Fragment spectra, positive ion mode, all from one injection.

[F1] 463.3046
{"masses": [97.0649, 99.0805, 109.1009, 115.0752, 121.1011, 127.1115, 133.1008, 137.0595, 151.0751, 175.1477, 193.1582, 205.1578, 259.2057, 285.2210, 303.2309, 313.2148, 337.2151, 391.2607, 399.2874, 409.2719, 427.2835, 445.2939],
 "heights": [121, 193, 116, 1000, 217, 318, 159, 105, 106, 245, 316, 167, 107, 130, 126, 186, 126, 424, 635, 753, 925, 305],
 "assignment": ["C6H9O+", "C6H11O+", "C8H13+", "C6H11O2+", "C9H13+", "C8H15O+", "C10H13+", "C8H9O2+", "C9H11O2+", "C13H19+", "C13H21O+", "C14H21O+", "C18H27O+", "C20H29O+", "C20H31O2+", "", "", "", "", "", "C27H39O4+", "C27H41O5+"]}
Call: The ion is C27H43O6+. Estimated probability 0.99. tR 665 s.

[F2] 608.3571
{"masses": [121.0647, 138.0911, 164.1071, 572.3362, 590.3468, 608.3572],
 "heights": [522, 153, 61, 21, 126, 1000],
 "assignment": ["C8H9O+", "C8H12NO+", "C10H14NO+", "C36H46NO5+", "C36H48NO6+", "precursor"]}
Call: Level 4: C36H50NO7+. tR 667 s.

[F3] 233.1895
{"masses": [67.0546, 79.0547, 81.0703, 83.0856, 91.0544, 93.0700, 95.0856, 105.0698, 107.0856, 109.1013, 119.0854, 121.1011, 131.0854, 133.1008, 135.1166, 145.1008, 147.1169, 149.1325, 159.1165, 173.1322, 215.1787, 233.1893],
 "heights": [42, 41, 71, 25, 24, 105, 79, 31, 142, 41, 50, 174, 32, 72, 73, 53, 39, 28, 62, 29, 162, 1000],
 "assignment": ["C5H7+", "C6H7+", "C6H9+", "C6H11+", "C7H7+", "C7H9+", "C7H11+", "C8H9+", "C8H11+", "C8H13+", "C9H11+", "C9H13+", "C10H11+", "C10H13+", "C10H15+", "C11H13+", "C11H15+", "C11H17+", "C12H15+", "C13H17+", "C16H23+", "precursor"]}
Call: The ion is C16H25O+. Estimated probability 1.00. tR 668 s.

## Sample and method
Source: Solanum caavurana
Mass spectrometer: Q Exactive Plus
Preparation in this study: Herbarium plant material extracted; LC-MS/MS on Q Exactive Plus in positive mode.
Material: herbarium plant specimen
Method: positive mode, Q Exactive Plus
Project: RFA Herbarium Solanum samples 2018
Keywords: Solanum, Herbarium
